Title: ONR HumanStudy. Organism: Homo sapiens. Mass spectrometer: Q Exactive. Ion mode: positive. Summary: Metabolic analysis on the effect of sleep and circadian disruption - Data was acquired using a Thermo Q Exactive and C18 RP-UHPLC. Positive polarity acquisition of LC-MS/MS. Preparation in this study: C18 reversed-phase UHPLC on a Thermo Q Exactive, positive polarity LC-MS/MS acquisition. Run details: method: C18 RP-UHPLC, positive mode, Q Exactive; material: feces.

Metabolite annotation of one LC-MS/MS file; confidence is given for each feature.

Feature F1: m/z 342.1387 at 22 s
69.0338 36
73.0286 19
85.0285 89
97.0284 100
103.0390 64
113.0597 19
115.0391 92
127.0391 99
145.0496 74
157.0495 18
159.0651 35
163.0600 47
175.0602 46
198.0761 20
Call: Fragments: 127.0391 C6H7O3+, 115.0391 C5H7O3+, 97.0284 C5H5O2+, 85.0285 C4H5O2+. Likely formula C12H20O10 ([M+NH4]+, ion C12H24NO10+).

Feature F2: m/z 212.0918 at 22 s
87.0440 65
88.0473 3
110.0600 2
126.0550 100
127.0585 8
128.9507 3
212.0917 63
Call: Likely formula C10H13NO4 ([M+H]+, ion C10H14NO4+).
Candidates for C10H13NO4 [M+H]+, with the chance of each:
- 4-(3-hydroxy-2-methyl-4-oxo-1-pyridinyl)butanoic acid, Cc1c(O)c(=O)ccn1CCCC(=O)O 0.12
- 4-[5-hydroxy-2-(hydroxymethyl)pyridin-1-ium-1-yl]butanoate, O=C([O-])CCC[n+]1cc(O)ccc1CO 0.04
- not listed 0.84

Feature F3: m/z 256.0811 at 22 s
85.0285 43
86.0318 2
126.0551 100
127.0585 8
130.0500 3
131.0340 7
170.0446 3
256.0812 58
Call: The ion is C11H14NO6+. Class: Carboxylic acids and derivatives.
Candidates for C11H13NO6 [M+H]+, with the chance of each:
- Diroximel, COC(=O)C=CC(=O)OCCN1C(=O)CCC1=O 0.36
- 2-(3-hydroxy-2-methyl-4-oxo-1-pyridinyl)pentanedioic acid, Cc1c(O)c(=O)ccn1C(CCC(=O)O)C(=O)O 0.20
- not listed 0.44

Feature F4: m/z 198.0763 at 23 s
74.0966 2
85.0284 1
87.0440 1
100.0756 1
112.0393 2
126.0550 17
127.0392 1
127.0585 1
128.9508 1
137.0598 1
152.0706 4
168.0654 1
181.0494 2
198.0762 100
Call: The ion is C9H12NO4+.

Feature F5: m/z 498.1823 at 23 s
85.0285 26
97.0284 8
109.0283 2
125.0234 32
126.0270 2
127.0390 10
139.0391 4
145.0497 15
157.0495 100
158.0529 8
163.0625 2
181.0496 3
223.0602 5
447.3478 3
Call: Level 3: related to the [M+NH4]+ ion of Orcinol gentiobioside, Cc1cc(O)cc(OC2OC(COC3OC(CO)C(O)C(O)C3O)C(O)C(O)C2O)c1, with +O2 (+31.9898 Da). Formula C19H28O14, [M+NH4]+. Treat the relationship as a lead only.

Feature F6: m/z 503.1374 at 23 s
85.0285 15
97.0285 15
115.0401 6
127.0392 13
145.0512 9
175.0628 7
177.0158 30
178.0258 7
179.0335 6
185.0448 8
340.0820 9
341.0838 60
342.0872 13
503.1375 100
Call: Fragments: 341.0838 C13H18NaO9+, 185.0448 C8H9O5+, 177.0158 C7H6NaO4+, 127.0392 C6H7O3+, 97.0285 C5H5O2+, 85.0285 C4H5O2+. Likely formula C19H28O14 ([M+Na]+, ion C19H28NaO14+). Class: Organooxygen compounds.
Candidates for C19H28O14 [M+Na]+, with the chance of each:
- COc1cc(O)cc(OC2OC(CO)C(O)C(O)C2O)c1OC1OC(CO)C(O)C(O)C1O (in silico) 0.11
- COc1c(OC2OC(CO)C(O)C(O)C2O)ccc(OC2OC(CO)C(O)C(O)C2O)c1O (in silico) 0.04
- COc1cc(OC2OC(CO)C(O)C(O)C2O)cc(O)c1OC1OC(CO)C(O)C(O)C1O (in silico) 0.04
- not listed 0.81

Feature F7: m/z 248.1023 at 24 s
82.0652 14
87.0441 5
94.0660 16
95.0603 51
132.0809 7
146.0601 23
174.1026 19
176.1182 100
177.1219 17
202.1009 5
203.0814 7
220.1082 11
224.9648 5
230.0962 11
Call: The ion is C12H14N3O3+. Class: Carboxylic acids and derivatives.

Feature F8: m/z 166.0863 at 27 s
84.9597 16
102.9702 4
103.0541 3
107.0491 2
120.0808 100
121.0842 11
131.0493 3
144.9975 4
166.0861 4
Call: The ion is C9H12NO2+. Class: Carboxylic acids and derivatives.

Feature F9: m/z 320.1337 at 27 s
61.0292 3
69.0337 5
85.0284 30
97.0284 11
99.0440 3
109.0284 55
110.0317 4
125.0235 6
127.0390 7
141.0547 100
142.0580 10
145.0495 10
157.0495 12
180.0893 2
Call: Fragment formulas: 157.0495 C7H9O4+, 145.0495 C6H9O4+, 141.0547 C7H9O3+, 109.0284 C6H5O2+, 97.0284 C5H5O2+, 85.0284 C4H5O2+. Likely formula C13H18O8 ([M+NH4]+, ion C13H22NO8+). Class: Organooxygen compounds.
Candidates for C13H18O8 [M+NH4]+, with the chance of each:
- Methoxybenzenediol + O-Hex, COc1cc(O)ccc1OC1OC(CO)C(O)C(O)C1O 0.26
- COc1cc(O)cc(OC2OC(CO)C(O)C(O)C2O)c1 0.13
- Tachioside, COc1cc(OC2OC(CO)C(O)C(O)C2O)ccc1O 0.12
- COc1ccc(O)c(OC2OC(CO)C(O)C(O)C2O)c1 0.07
- COc1c(O)cccc1OC1OC(CO)C(O)C(O)C1O 0.06
- not listed 0.36

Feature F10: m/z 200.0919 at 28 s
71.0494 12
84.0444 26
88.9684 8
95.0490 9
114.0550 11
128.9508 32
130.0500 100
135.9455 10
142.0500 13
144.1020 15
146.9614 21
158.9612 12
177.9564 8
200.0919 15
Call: The ion is C9H14NO4+.
Candidates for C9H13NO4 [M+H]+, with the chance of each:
- 5-oxo-1-(3-oxobutyl)pyrrolidine-2-carboxylic acid, CC(=O)CCN1C(=O)CCC1C(=O)O 0.24
- 1-butanoyl-5-oxopyrrolidine-2-carboxylic acid, CCCC(=O)N1C(=O)CCC1C(=O)O 0.04
- O=C1CCC(C(=O)OCC=CCO)N1 (in silico) 0.03
- not listed 0.69

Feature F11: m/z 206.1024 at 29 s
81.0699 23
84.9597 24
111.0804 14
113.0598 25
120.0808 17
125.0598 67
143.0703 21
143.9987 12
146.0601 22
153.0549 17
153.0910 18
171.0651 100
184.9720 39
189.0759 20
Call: Fragment formulas: 171.0651 C8H11O4+, 125.0598 C7H9O2+, 113.0598 C6H9O2+, 81.0699 C6H9+. Likely formula C8H12O5 ([M+NH4]+, ion C8H16NO5+).

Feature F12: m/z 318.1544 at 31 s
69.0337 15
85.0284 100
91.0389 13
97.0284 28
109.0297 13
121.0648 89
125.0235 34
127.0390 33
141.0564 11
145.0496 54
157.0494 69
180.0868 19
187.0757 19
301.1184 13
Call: Likely formula C14H20O7 ([M+NH4]+, ion C14H24NO7+).
Candidates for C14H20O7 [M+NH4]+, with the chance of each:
- Salidroside, OCC1OC(OCCc2ccc(O)cc2)C(O)C(O)C1O 0.33
- OCCc1ccc(OC2OC(CO)C(O)C(O)C2O)cc1 0.15
- not listed 0.52

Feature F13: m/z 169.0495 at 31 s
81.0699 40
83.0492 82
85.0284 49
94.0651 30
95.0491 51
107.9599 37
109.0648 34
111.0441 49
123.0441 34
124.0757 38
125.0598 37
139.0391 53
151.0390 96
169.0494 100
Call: The ion is C8H9O4+.

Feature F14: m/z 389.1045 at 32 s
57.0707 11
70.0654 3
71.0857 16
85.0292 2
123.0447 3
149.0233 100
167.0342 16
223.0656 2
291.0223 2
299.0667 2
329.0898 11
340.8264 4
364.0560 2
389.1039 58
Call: Likely formula C14H22O11 ([M+Na]+, ion C14H22NaO11+). Another ion of the same compound would help confirm this.

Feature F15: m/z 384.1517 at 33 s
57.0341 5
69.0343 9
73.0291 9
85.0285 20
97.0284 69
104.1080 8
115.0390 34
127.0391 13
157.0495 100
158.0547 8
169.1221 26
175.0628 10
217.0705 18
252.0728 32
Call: Main product ions: 252.0728 C8H14NO8+, 169.1221 C10H17O2+, 157.0495 C7H9O4+, 115.0390 C5H7O3+, 97.0284 C5H5O2+, 85.0285 C4H5O2+. The ion is C14H26NO11+. Class: Organooxygen compounds.

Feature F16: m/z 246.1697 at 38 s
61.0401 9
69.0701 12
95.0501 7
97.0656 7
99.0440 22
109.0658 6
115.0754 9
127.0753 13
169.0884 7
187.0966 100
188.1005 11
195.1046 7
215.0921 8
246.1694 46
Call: Fragments: 187.0966 C9H15O4+, 127.0753 C7H11O2+, 115.0754 C6H11O2+, 99.0440 C5H7O2+, 97.0656 C6H9O+, 69.0701 C5H9+. The ion is C12H24NO4+.

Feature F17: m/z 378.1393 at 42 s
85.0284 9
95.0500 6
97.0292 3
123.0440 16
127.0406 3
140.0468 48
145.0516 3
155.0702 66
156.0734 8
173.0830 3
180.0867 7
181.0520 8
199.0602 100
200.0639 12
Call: [M+NH4]+ of C15H20O10: Glucosyringic acid, COc1cc(C(=O)O)cc(OC)c1OC1OC(CO)C(O)C(O)C1O, or an isomer much like it. Class: Tannins.
Candidates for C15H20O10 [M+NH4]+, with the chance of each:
- Glucosyringic acid, COc1cc(C(=O)O)cc(OC)c1OC1OC(CO)C(O)C(O)C1O 0.40
- Benzoic acid + 1O, 2MeO, O-Hex, COc1cc(C(=O)OC2OC(CO)C(O)C(O)C2O)cc(OC)c1O 0.12
- not listed 0.48

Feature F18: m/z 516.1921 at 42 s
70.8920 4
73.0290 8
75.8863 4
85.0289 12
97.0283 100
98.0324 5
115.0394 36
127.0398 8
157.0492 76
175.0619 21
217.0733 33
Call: The ion is C19H34NO15+.

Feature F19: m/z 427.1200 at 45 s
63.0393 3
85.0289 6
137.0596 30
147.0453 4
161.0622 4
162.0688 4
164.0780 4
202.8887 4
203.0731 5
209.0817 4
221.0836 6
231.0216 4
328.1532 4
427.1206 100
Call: Unknown.

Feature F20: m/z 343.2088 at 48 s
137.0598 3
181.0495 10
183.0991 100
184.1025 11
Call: The ion is C16H32NaO6+.

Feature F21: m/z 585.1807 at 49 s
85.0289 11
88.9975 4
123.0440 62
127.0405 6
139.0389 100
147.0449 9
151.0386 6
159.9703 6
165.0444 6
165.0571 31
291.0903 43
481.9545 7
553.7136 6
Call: Likely formula C26H32O15 ([M+H]+, ion C26H33O15+).

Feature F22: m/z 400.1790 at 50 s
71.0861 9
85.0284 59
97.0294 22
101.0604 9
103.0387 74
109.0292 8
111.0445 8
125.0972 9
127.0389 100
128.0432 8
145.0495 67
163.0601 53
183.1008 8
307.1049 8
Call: Assigned ions: 163.0601 C6H11O5+, 145.0495 C6H9O4+, 127.0389 C6H7O3+, 103.0387 C4H7O3+, 97.0294 C5H5O2+, 85.0284 C4H5O2+. Likely formula C15H26O11 ([M+NH4]+, ion C15H30NO11+).
Candidates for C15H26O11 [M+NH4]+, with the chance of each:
- C=CCOC1OC(CO)C(OC2OC(CO)C(O)C(O)C2O)C(O)C1O 0.06
- CC(CO)OC1OC(COC(=O)CC(C)(O)CC(=O)O)C(O)C(O)C1O (in silico) 0.05
- C=CCOC1OC(COC2OC(CO)C(O)C(O)C2O)C(O)C(O)C1O 0.05
- not listed 0.84

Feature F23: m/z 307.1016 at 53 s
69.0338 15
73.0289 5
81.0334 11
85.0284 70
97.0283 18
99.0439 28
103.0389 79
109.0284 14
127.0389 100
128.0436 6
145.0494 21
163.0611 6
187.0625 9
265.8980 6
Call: The ion is C12H19O9+.
Candidates, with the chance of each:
- CC(O)(CC(=O)O)CC(=O)OCC1OC(O)C(O)C(O)C1O as [M+H-H2O]+ 0.30
- OCC1=CC(O)C(O)C(OC2C(CO)OC(O)C(O)C2O)O1 as [M+H-H2O]+ 0.04
- CC(=O)OCC1OC(OC2COC(=O)C2)C(O)C(O)C1O as [M+H]+ (in silico) 0.04
- not listed 0.62

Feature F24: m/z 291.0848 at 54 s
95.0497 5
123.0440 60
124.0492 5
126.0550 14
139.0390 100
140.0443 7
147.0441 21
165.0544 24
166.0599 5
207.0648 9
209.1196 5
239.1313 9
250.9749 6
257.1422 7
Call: Main product ions: 165.0544 C9H9O3+, 147.0441 C9H7O2+, 139.0390 C7H7O3+, 123.0440 C7H7O2+. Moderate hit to epicatechin, Oc1cc(O)c2c(c1)OC(c1ccc(O)c(O)c1)C(O)C2; C15H14O6 as [M+H]+. The formula is firmer than the structure. The isomer 3`,4,4`,5,7-Pentahydroxyflavan (Oc1cc(O)c2c(c1)OC(c1ccc(O)c(O)c1)CC2O) fits about as well.

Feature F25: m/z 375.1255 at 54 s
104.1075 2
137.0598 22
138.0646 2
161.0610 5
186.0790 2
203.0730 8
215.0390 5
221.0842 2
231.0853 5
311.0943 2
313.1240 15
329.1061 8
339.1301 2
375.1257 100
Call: Likely formula C14H24O10 ([M+Na]+, ion C14H24NaO10+). Class: Saccharolipids. Another ion of the same compound would help confirm this.

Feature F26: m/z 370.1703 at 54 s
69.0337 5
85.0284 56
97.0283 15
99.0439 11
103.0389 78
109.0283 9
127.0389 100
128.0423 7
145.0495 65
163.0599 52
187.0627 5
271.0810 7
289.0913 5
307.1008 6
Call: Likely formula C14H24O10 ([M+NH4]+, ion C14H28NO10+).
Candidates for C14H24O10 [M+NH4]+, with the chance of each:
- CCOC1OC(COC(=O)CC(C)(O)CC(=O)O)C(O)C(O)C1O 0.23
- CCOC1OC(CO)C(OC(=O)CC(C)(O)CC(=O)O)C(O)C1O 0.07
- not listed 0.70

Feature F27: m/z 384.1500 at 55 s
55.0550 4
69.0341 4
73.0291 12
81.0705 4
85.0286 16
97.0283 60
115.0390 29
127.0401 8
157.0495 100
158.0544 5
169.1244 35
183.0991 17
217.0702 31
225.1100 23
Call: Fragment formulas: 217.0702 C9H13O6+, 157.0495 C7H9O4+, 115.0390 C5H7O3+, 97.0283 C5H5O2+, 85.0286 C4H5O2+, 73.0291 C3H5O2+. Likely formula C14H22O11 ([M+NH4]+, ion C14H26NO11+).

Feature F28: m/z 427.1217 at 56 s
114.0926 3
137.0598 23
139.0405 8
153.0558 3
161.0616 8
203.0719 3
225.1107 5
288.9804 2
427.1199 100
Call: Unknown.

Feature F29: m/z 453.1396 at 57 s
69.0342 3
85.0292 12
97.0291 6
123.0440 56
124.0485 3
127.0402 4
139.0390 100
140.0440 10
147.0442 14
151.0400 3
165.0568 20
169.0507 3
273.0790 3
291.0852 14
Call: Likely formula C21H24O11 ([M+H]+, ion C21H25O11+). Class: Flavonoids.
Candidates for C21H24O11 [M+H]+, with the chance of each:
- Catechin 7-O-glucopyranoside, OCC1OC(Oc2cc(O)c3c(c2)OC(c2ccc(O)c(O)c2)C(O)C3)C(O)C(O)C1O 0.50
- Catechin-5-O-glucoside, OCC1OC(Oc2cc(O)cc3c2CC(O)C(c2ccc(O)c(O)c2)O3)C(O)C(O)C1O 0.17
- Catechin 4'-O-glucopyranoside, OCC1OC(Oc2ccc(C3Oc4cc(O)cc(O)c4CC3O)cc2O)C(O)C(O)C1O 0.07
- Catechin 3'-glucoside, OCC1OC(Oc2cc(C3Oc4cc(O)cc(O)c4CC3O)ccc2O)C(O)C(O)C1O 0.05
- not listed 0.21

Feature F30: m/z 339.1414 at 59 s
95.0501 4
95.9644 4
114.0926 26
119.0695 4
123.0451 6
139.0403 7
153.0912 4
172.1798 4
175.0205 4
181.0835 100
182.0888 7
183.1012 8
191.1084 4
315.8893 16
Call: Unknown.

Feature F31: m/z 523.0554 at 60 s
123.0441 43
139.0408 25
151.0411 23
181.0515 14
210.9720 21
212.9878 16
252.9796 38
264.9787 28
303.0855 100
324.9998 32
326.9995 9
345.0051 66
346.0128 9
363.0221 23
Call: Unassigned.

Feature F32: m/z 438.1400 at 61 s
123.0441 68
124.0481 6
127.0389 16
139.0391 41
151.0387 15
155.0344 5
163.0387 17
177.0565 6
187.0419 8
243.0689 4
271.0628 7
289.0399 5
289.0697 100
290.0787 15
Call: Likely formula C20H20O10 ([M+NH4]+, ion C20H24NO10+).

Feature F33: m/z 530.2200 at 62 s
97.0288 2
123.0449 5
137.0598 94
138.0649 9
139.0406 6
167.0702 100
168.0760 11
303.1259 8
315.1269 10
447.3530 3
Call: Fragment formulas: 315.1269 C11H23O10+, 167.0702 C9H11O3+, 137.0598 C8H9O2+. Likely formula C24H32O12 ([M+NH4]+, ion C24H36NO12+).
